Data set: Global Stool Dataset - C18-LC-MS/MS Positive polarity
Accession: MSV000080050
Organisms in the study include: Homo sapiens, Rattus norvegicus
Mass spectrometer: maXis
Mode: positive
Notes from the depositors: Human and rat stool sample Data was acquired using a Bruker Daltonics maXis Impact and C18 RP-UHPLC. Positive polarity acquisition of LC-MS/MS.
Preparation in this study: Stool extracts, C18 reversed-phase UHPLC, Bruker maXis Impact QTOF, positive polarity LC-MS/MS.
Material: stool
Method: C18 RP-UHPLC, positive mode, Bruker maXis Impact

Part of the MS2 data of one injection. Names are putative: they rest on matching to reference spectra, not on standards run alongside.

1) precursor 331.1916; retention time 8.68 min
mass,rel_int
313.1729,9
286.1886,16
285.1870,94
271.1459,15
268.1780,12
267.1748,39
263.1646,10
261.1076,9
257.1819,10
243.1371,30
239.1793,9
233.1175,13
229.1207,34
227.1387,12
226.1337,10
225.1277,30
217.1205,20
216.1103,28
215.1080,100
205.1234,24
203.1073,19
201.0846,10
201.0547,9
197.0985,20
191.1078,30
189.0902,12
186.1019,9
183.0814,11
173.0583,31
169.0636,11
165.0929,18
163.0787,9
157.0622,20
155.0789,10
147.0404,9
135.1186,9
[M+H]+ of C20H26O4. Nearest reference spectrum carnosol, CC(C)c1cc2c(c(O)c1O)C13CCCC(C)(C)C1CC2OC3=O; the fit is partial, so an isomer is as likely. Class: Lipids and lipid-like molecules > Prenol lipids.
Annotated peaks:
  165.0929 = C10H13O2+ loss of C10H14O2
  169.0636 = C12H9O+ loss of C8H18O3
  173.0583 = C11H9O2+ loss of C9H18O2
  183.0814 = C13H11O+ loss of C7H16O3
  189.0902 = C12H13O2+ loss of C8H14O2
  191.1078 = C12H15O2+ loss of C8H12O2
  203.1073 = C13H15O2+ loss of C7H12O2
  205.1234 = C13H17O2+ loss of C7H10O2
  215.1080 = C14H15O2+ loss of C6H12O2
  217.1205 = C14H17O2+ loss of C6H10O2
  225.1277 = C16H17O+ loss of C4H10O3
  229.1207 = C15H17O2+ loss of C5H10O2
  239.1793 = C18H23+ loss of C2H4O4
  243.1371 = C16H19O2+ loss of C4H8O2
  267.1748 = C19H23O+ loss of CH2O2 + H2O
  285.1870 = C19H25O2+ loss of CH2O2

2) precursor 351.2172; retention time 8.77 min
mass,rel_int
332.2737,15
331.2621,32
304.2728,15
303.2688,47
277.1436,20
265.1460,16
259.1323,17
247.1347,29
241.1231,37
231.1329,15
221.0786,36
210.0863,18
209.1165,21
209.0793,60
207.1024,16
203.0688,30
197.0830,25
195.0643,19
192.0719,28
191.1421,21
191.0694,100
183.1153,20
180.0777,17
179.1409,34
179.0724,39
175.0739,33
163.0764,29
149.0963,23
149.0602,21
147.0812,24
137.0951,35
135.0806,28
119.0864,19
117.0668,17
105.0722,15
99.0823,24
Ion formula C20H31O5+; adduct and structure open. (p = 0.93).
Annotated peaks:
  119.0864 = C9H11+
  135.0806 = C9H11O+
  137.0951 = C9H13O+
  147.0812 = C10H11O+
  149.0602 = C9H9O2+
  149.0963 = C10H13O+
  163.0764 = C10H11O2+ loss of C10H20O3
  175.0739 = C11H11O2+ loss of C9H20O3
  183.1153 = C14H15+ loss of C6H16O5
  191.0694 = C11H11O3+ loss of C9H20O2
  191.1421 = C13H19O+ loss of C7H12O4
  195.0643 = C10H11O4+ loss of C10H20O
  197.0830 = C10H13O4+ loss of C10H18O
  207.1024 = C12H15O3+ loss of C8H16O2
  209.0793 = C11H13O4+ loss of C9H18O
  209.1165 = C12H17O3+ loss of C8H14O2
  221.0786 = C12H13O4+ loss of C8H18O
  247.1347 = C15H19O3+ loss of C5H12O2
  265.1460 = C15H21O4+ loss of C5H10O
  277.1436 = C16H21O4+ loss of C4H10O

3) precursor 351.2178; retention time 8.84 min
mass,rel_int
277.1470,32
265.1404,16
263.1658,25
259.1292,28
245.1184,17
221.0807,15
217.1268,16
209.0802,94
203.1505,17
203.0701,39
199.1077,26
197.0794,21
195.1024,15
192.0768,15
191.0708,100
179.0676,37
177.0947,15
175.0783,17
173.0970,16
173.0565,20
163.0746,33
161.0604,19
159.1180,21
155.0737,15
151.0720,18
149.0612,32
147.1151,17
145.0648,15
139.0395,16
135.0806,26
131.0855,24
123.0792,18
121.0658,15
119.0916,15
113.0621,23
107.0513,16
Ion formula C20H31O5+; adduct and structure open. (p = 0.96).
Annotated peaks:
  121.0658 = C8H9O+
  123.0792 = C8H11O+
  131.0855 = C10H11+
  135.0806 = C9H11O+
  139.0395 = C7H7O3+
  145.0648 = C10H9O+
  147.1151 = C11H15+
  149.0612 = C9H9O2+
  159.1180 = C12H15+ loss of C8H16O5
  161.0604 = C10H9O2+ loss of C10H22O3
  163.0746 = C10H11O2+ loss of C10H20O3
  173.0970 = C12H13O+ loss of C8H18O4
  191.0708 = C11H11O3+ loss of C9H20O2
  195.1024 = C11H15O3+ loss of C9H16O2
  197.0794 = C10H13O4+ loss of C10H18O
  209.0802 = C11H13O4+ loss of C9H18O
  221.0807 = C12H13O4+ loss of C8H18O
  263.1658 = C16H23O3+ loss of C4H8O2

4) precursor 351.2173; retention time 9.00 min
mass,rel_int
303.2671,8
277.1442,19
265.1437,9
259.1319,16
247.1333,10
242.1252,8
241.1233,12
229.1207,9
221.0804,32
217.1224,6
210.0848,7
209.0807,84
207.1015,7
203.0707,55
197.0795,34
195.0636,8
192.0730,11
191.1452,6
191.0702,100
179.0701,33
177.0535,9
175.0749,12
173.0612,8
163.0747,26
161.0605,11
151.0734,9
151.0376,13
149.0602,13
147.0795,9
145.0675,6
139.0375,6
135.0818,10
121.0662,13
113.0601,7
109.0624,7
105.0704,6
C20H31O5+; most likely C20H30O5 as [M+H]+. No structure assigned. (p = 0.93).
Chance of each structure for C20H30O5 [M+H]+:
  CC(C)=CCC(O)C1(O)C(O)=C(C(=O)C(C)C)C(=O)C1CC=C(C)C 0.13
  something else 0.87
Annotated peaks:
  105.0704 = C8H9+
  113.0601 = C6H9O2+
  121.0662 = C8H9O+
  135.0818 = C9H11O+
  139.0375 = C7H7O3+
  147.0795 = C10H11O+
  149.0602 = C9H9O2+
  151.0376 = C8H7O3+
  161.0605 = C10H9O2+ loss of C10H22O3
  163.0747 = C10H11O2+ loss of C10H20O3
  173.0612 = C11H9O2+ loss of C9H22O3
  175.0749 = C11H11O2+ loss of C9H20O3
  177.0535 = C10H9O3+ loss of C10H22O2
  179.0701 = C10H11O3+ loss of C10H20O2
  191.0702 = C11H11O3+ loss of C9H20O2
  191.1452 = C13H19O+ loss of C7H12O4
  195.0636 = C10H11O4+ loss of C10H20O
  197.0795 = C10H13O4+ loss of C10H18O
  207.1015 = C12H15O3+ loss of C8H16O2
  209.0807 = C11H13O4+ loss of C9H18O
  217.1224 = C14H17O2+ loss of C6H14O3
  221.0804 = C12H13O4+ loss of C8H18O
  247.1333 = C15H19O3+ loss of C5H12O2
  265.1437 = C15H21O4+ loss of C5H10O
  277.1442 = C16H21O4+ loss of C4H10O

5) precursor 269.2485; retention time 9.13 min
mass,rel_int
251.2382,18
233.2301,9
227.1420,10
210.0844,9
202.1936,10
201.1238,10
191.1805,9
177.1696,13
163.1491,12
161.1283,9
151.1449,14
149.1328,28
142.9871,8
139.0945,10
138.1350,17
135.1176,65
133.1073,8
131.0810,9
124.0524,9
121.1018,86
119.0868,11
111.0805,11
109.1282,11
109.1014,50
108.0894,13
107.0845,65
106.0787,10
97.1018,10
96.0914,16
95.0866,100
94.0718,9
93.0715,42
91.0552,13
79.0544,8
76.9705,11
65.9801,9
Ion formula C17H33O2+; adduct and structure open. (p = 1.00).
Annotated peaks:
  79.0544 = C6H7+ loss of C11H26O2
  91.0552 = C7H7+ loss of C10H26O2
  93.0715 = C7H9+ loss of C10H24O2
  95.0866 = C7H11+ loss of C10H22O2
  97.1018 = C7H13+ loss of C10H20O2
  107.0845 = C8H11+ loss of C9H22O2
  109.1014 = C8H13+ loss of C9H20O2
  111.0805 = C7H11O+ loss of C10H22O
  119.0868 = C9H11+ loss of C8H22O2
  121.1018 = C9H13+ loss of C8H20O2
  135.1176 = C10H15+ loss of C7H18O2
  191.1805 = C14H23+ loss of C3H10O2
  251.2382 = C17H31O+ loss of H2O

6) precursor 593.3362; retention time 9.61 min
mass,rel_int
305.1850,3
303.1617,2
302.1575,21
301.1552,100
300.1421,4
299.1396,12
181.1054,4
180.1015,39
Ion formula C33H45N4O6+; adduct and structure open. Likely class: Tetrapyrroles and derivatives. (p = 1.00).
Annotated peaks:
  180.1015 = C10H14NO2+
  299.1396 = C17H19N2O3+
  301.1552 = C17H21N2O3+

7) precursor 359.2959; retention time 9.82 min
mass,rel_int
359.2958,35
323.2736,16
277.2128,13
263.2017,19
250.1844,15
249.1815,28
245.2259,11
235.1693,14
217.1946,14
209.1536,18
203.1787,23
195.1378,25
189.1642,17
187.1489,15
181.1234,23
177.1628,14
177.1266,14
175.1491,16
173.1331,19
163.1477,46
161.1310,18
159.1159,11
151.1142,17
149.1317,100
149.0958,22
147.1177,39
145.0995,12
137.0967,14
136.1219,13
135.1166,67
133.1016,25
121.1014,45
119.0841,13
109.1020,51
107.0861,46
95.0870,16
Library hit: Lithocholic acid; C24H40O3; [M+H-H2O]+; CC(CCC(=O)O)C1CCC2C3CCC4CC(O)CCC4(C)C3CCC12C. (Lipids and lipid-like molecules / Steroids and steroid derivatives).
Annotated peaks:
  95.0870 = C7H11+
  107.0861 = C8H11+
  109.1020 = C8H13+
  119.0841 = C9H11+
  121.1014 = C9H13+
  133.1016 = C10H13+
  135.1166 = C10H15+
  145.0995 = C11H13+
  147.1177 = C11H15+
  149.0958 = C10H13O+
  149.1317 = C11H17+
  159.1159 = C12H15+
  161.1310 = C12H17+ loss of C12H22O2
  163.1477 = C12H19+ loss of C12H20O2
  173.1331 = C13H17+ loss of C11H22O2
  175.1491 = C13H19+ loss of C11H20O2
  177.1266 = C12H17O+ loss of C12H22O
  177.1628 = C13H21+ loss of C11H18O2
  181.1234 = C11H17O2+ loss of C13H22
  187.1489 = C14H19+ loss of C10H20O2
  189.1642 = C14H21+ loss of C10H18O2
  195.1378 = C12H19O2+ loss of C12H20
  203.1787 = C15H23+ loss of C9H16O2
  209.1536 = C13H21O2+ loss of C11H18
  217.1946 = C16H25+ loss of C8H14O2
  235.1693 = C15H23O2+ loss of C9H16
  263.2017 = C17H27O2+ loss of C7H12
  323.2736 = C24H35+ loss of 2 H2O
  359.2958 = precursor

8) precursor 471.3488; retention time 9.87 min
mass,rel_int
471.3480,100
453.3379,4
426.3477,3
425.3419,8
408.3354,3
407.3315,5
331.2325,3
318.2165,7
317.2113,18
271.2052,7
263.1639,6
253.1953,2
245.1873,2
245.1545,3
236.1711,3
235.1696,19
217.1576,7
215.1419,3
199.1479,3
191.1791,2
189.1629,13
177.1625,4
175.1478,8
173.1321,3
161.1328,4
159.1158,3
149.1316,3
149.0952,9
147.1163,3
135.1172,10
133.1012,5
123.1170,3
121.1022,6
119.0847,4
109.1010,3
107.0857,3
Level 2: enoxolone | C30H46O4 | [M+H]+ | CC1(C(=O)O)CCC2(C)CCC3(C)C(=CC(=O)C4C5(C)CCC(O)C(C)(C)C5CCC43C)C2C1 Alternative with the same formula: CC1(C(=O)O)CCC2(C)CCC3(C)C(=C2C1)CC(=O)C1C2(C)CCC(O)C(C)(C)C2CCC13C. (Lipids and lipid-like molecules / Prenol lipids).
Annotated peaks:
  107.0857 = C8H11+
  109.1010 = C8H13+
  119.0847 = C9H11+
  121.1022 = C9H13+
  123.1170 = C9H15+
  133.1012 = C10H13+
  135.1172 = C10H15+
  147.1163 = C11H15+
  149.0952 = C10H13O+
  149.1316 = C11H17+
  159.1158 = C12H15+
  161.1328 = C12H17+
  173.1321 = C13H17+
  175.1478 = C13H19+
  177.1625 = C13H21+
  189.1629 = C14H21+
  191.1791 = C14H23+
  199.1479 = C15H19+
  215.1419 = C15H19O+
  217.1576 = C15H21O+
  235.1696 = C15H23O2+
  253.1953 = C19H25+
  263.1639 = C16H23O3+
  271.2052 = C19H27O+
  317.2113 = C20H29O3+ loss of C10H18O
  407.3315 = C29H43O+ loss of CH2O2 + H2O
  425.3419 = C29H45O2+ loss of CH2O2
  453.3379 = C30H45O3+ loss of H2O
  471.3480 = precursor

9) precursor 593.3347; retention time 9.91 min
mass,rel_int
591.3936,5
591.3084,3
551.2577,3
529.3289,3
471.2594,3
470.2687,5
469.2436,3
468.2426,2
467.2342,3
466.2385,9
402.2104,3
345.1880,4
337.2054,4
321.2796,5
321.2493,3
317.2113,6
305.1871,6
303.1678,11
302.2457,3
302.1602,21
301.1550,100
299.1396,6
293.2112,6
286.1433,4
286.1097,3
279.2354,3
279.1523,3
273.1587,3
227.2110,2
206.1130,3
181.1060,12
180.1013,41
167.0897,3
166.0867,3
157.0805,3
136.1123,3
C33H45N4O6+; most likely C33H44N4O6 as [M+H]+. No structure assigned. Likely class: Tetrapyrroles and derivatives. (p = 0.93).
Chance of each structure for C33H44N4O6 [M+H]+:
  Urobilinogen, CCC1=C(C)C(Cc2[nH]c(Cc3[nH]c(CC4NC(=O)C(C)=C4CC)c(C)c3CCC(=O)O)c(CCC(=O)O)c2C)NC1=O 0.45
  something else 0.55
Annotated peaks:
  180.1013 = C10H14NO2+
  286.1433 = C17H20NO3+
  293.2112 = C18H29O3+
  299.1396 = C17H19N2O3+
  301.1550 = C17H21N2O3+
  317.2113 = C20H29O3+
  321.2796 = C21H37O2+

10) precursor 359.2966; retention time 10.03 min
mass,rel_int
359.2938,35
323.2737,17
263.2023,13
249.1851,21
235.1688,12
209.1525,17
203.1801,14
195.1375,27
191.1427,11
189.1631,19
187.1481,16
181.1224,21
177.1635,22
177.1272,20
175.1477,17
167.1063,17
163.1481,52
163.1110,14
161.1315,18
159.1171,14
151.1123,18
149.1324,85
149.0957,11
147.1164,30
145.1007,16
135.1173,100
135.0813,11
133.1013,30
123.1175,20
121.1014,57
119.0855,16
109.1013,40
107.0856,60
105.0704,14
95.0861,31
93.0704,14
Ion formula C24H39O2+; adduct and structure open. Likely class: Steroids and steroid derivatives. (p = 1.00).
Annotated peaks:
  93.0704 = C7H9+
  95.0861 = C7H11+
  105.0704 = C8H9+
  107.0856 = C8H11+
  109.1013 = C8H13+
  119.0855 = C9H11+
  121.1014 = C9H13+
  123.1175 = C9H15+
  133.1013 = C10H13+
  135.0813 = C9H11O+
  135.1173 = C10H15+
  145.1007 = C11H13+
  147.1164 = C11H15+
  149.0957 = C10H13O+
  149.1324 = C11H17+
  151.1123 = C10H15O+
  159.1171 = C12H15+
  161.1315 = C12H17+ loss of C12H22O2
  163.1110 = C11H15O+ loss of C13H24O
  163.1481 = C12H19+ loss of C12H20O2
  167.1063 = C10H15O2+ loss of C14H24
  175.1477 = C13H19+ loss of C11H20O2
  177.1272 = C12H17O+ loss of C12H22O
  177.1635 = C13H21+ loss of C11H18O2
  181.1224 = C11H17O2+ loss of C13H22
  187.1481 = C14H19+ loss of C10H20O2
  189.1631 = C14H21+ loss of C10H18O2
  191.1427 = C13H19O+ loss of C11H20O
  195.1375 = C12H19O2+ loss of C12H20
  203.1801 = C15H23+ loss of C9H16O2
  209.1525 = C13H21O2+ loss of C11H18
  235.1688 = C15H23O2+ loss of C9H16
  249.1851 = C16H25O2+ loss of C8H14
  263.2023 = C17H27O2+ loss of C7H12
  323.2737 = C24H35+ loss of 2 H2O
  359.2938 = precursor

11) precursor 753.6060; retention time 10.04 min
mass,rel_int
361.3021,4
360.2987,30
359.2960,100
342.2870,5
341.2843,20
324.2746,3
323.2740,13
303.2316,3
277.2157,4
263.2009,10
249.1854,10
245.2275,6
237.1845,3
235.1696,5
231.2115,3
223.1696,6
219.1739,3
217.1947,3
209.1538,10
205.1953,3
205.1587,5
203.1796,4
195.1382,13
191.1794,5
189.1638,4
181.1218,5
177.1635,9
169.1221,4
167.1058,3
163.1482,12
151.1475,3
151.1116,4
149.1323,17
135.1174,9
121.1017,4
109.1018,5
Ion formula C48H81O6+; adduct and structure open. Likely class: Steroids and steroid derivatives. (p = 1.00).
Annotated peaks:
  109.1018 = C8H13+
  135.1174 = C10H15+
  149.1323 = C11H17+
  163.1482 = C12H19+
  169.1221 = C10H17O2+
  177.1635 = C13H21+
  181.1218 = C11H17O2+
  191.1794 = C14H23+
  195.1382 = C12H19O2+
  205.1587 = C14H21O+
  209.1538 = C13H21O2+
  223.1696 = C14H23O2+
  235.1696 = C15H23O2+
  245.2275 = C18H29+
  249.1854 = C16H25O2+
  263.2009 = C17H27O2+
  277.2157 = C18H29O2+
  323.2740 = C24H35+
  341.2843 = C24H37O+
  359.2960 = C24H39O2+

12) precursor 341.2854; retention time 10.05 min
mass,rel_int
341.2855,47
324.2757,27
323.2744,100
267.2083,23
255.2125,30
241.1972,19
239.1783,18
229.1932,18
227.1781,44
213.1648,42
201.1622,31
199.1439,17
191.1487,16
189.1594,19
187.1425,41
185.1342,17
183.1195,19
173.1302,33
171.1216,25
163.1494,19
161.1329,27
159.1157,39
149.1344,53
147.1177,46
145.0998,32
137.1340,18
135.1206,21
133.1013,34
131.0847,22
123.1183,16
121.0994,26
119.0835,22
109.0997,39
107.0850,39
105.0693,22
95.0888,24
Ion formula C24H37O+; adduct and structure open. Likely class: Steroids and steroid derivatives. (p = 0.98).
Annotated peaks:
  105.0693 = C8H9+
  107.0850 = C8H11+
  109.0997 = C8H13+
  123.1183 = C9H15+
  131.0847 = C10H11+
  133.1013 = C10H13+
  137.1340 = C10H17+
  145.0998 = C11H13+ loss of C13H24O
  147.1177 = C11H15+ loss of C13H22O
  159.1157 = C12H15+ loss of C12H22O
  161.1329 = C12H17+ loss of C12H20O
  163.1494 = C12H19+ loss of C12H18O
  185.1342 = C14H17+ loss of C10H20O
  201.1622 = C15H21+ loss of C9H16O
  213.1648 = C16H21+ loss of C8H16O
  227.1781 = C17H23+ loss of C7H14O
  229.1932 = C17H25+ loss of C7H12O
  239.1783 = C18H23+ loss of C6H14O
  241.1972 = C18H25+ loss of C6H12O
  255.2125 = C19H27+ loss of C5H10O
  267.2083 = C20H27+ loss of C4H10O
  323.2744 = C24H35+ loss of H2O
  341.2855 = precursor

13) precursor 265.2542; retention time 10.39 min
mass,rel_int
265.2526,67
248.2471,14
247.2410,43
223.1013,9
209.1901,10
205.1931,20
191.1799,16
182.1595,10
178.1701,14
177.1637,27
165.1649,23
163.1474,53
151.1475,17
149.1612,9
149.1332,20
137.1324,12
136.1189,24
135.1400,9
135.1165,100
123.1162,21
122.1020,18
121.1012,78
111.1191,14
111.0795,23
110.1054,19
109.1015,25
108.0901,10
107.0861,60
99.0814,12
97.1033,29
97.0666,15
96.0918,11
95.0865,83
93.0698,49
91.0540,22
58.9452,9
Ion formula C18H33O+; adduct and structure open. (p = 1.00).
Annotated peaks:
  91.0540 = C7H7+ loss of C11H26O
  93.0698 = C7H9+ loss of C11H24O
  95.0865 = C7H11+ loss of C11H22O
  99.0814 = C6H11O+ loss of C12H22
  107.0861 = C8H11+ loss of C10H22O
  109.1015 = C8H13+ loss of C10H20O
  111.0795 = C7H11O+ loss of C11H22
  121.1012 = C9H13+ loss of C9H20O
  123.1162 = C9H15+ loss of C9H18O
  135.1165 = C10H15+ loss of C8H18O
  137.1324 = C10H17+ loss of C8H16O
  149.1332 = C11H17+ loss of C7H16O
  151.1475 = C11H19+ loss of C7H14O
  163.1474 = C12H19+ loss of C6H14O
  165.1649 = C12H21+ loss of C6H12O
  177.1637 = C13H21+ loss of C5H12O
  191.1799 = C14H23+ loss of C4H10O
  205.1931 = C15H25+ loss of C3H8O
  209.1901 = C14H25O+ loss of C4H8
  247.2410 = C18H31+ loss of H2O
  265.2526 = precursor

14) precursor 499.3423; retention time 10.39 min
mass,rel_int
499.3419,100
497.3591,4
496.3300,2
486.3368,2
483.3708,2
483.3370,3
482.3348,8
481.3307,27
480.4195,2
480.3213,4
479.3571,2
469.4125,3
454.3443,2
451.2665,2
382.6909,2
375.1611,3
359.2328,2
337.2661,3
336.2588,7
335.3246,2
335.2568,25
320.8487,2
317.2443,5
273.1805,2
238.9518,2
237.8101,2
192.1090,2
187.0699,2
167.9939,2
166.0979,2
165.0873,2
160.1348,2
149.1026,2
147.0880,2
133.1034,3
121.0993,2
C29H48NaO5+; most likely C29H48O5 as [M+Na]+. No structure assigned. Likely class: Prenol lipids. (p = 0.92).
Chance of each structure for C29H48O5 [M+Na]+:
  CC1=C(C)C(=O)C(CCC(C)(O)CCCC(C)CCCC(C)CCCC(C)C(=O)O)=C(C)C1=O 0.20
  Cc1c(C)c2c(c(C)c1O)CCC(C)(CCCC(C)CCCC(C)(O)CCCC(C)C(=O)O)O2 (in silico) 0.14
  something else 0.66
Annotated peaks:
  165.0873 = C8H14NaO2+
  273.1805 = C16H26NaO2+
  481.3307 = C29H46NaO4+ loss of H2O
  499.3419 = precursor

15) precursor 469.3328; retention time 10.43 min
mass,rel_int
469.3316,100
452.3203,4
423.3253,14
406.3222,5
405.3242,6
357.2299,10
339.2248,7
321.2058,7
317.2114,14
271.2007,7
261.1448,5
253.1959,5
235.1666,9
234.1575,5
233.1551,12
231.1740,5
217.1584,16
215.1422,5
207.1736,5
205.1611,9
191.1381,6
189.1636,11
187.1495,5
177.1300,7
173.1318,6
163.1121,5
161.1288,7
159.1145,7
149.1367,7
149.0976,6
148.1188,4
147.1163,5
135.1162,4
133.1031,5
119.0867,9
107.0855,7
Ion formula C30H45O4+; adduct and structure open. (p = 0.97).
Annotated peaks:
  107.0855 = C8H11+
  119.0867 = C9H11+
  135.1162 = C10H15+
  147.1163 = C11H15+
  149.0976 = C10H13O+
  163.1121 = C11H15O+
  173.1318 = C13H17+
  187.1495 = C14H19+
  189.1636 = C14H21+
  207.1736 = C14H23O+
  215.1422 = C15H19O+
  217.1584 = C15H21O+
  231.1740 = C16H23O+
  233.1551 = C15H21O2+
  253.1959 = C19H25+
  317.2114 = C20H29O3+ loss of C10H16O
  321.2058 = C19H29O4+ loss of C11H16
  423.3253 = C29H43O2+ loss of CH2O2
  469.3316 = precursor

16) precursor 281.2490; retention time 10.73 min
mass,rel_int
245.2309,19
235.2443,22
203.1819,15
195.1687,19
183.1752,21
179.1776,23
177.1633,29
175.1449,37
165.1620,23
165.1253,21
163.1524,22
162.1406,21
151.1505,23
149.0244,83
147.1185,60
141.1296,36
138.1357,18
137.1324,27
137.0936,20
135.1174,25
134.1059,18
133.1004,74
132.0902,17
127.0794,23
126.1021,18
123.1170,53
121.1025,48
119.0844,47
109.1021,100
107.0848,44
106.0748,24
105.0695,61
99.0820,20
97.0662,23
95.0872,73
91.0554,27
Ion formula C18H33O2+; adduct and structure open. (p = 1.00).
Annotated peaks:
  91.0554 = C7H7+ loss of C11H26O2
  95.0872 = C7H11+ loss of C11H22O2
  97.0662 = C6H9O+ loss of C12H24O
  99.0820 = C6H11O+ loss of C12H22O
  105.0695 = C8H9+ loss of C10H24O2
  107.0848 = C8H11+ loss of C10H22O2
  109.1021 = C8H13+ loss of C10H20O2
  119.0844 = C9H11+ loss of C9H22O2
  121.1025 = C9H13+ loss of C9H20O2
  123.1170 = C9H15+ loss of C9H18O2
  133.1004 = C10H13+ loss of C8H20O2
  135.1174 = C10H15+ loss of C8H18O2
  137.1324 = C10H17+ loss of C8H16O2
  147.1185 = C11H15+ loss of C7H18O2
  177.1633 = C13H21+ loss of C5H12O2
  179.1776 = C13H23+ loss of C5H10O2
  183.1752 = C12H23O+ loss of C6H10O
  235.2443 = C17H31+ loss of CH2O2

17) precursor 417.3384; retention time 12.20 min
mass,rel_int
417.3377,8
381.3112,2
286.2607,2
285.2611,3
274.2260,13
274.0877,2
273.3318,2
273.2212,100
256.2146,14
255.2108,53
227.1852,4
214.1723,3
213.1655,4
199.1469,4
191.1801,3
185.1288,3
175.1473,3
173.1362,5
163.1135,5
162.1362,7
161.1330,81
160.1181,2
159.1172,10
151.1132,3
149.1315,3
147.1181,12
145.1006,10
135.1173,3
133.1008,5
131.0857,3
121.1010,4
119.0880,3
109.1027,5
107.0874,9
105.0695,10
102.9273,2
Level 3: C27H44O3 | [M+H]+ | Tigogenin or isomer | C1(C)C2C(CC3C4CCC5CC(O)CCC5(C)C4CCC32C)OC12CCC(C)CO2. Belongs to Lipids and lipid-like molecules / Prenol lipids.
Annotated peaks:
  105.0695 = C8H9+
  109.1027 = C8H13+
  121.1010 = C9H13+
  131.0857 = C10H11+
  133.1008 = C10H13+
  135.1173 = C10H15+
  145.1006 = C11H13+
  147.1181 = C11H15+
  159.1172 = C12H15+
  161.1330 = C12H17+
  255.2108 = C19H27+ loss of C8H18O3
  273.2212 = C19H29O+ loss of C8H16O2
  417.3377 = precursor

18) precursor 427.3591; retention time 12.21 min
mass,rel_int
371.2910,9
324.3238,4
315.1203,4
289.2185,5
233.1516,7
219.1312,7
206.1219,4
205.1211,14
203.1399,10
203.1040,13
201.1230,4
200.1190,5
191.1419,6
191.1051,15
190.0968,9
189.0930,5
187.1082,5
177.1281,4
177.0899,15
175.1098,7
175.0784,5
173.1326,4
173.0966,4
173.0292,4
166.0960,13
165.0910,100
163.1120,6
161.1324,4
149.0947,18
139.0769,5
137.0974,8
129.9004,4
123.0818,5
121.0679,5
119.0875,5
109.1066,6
Ion formula C29H47O2+; adduct and structure open. Likely class: Prenol lipids. (p = 0.94).
Chance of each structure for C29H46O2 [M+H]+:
  CC(C)=CCCC(C)=CCCC(C)CCCC1(C)CCc2c(C)c(O)c(C)c(C)c2O1 0.48
  something else 0.52
Annotated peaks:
  123.0818 = C8H11O+
  137.0974 = C9H13O+
  139.0769 = C8H11O2+
  149.0947 = C10H13O+
  163.1120 = C11H15O+
  165.0910 = C10H13O2+
  173.0966 = C12H13O+
  173.1326 = C13H17+
  177.0899 = C11H13O2+
  177.1281 = C12H17O+
  189.0930 = C12H13O2+
  191.1051 = C12H15O2+
  191.1419 = C13H19O+
  205.1211 = C13H17O2+
  233.1516 = C15H21O2+ loss of C14H26
  289.2185 = C19H29O2+ loss of C10H18
  371.2910 = C25H39O2+ loss of C4H8
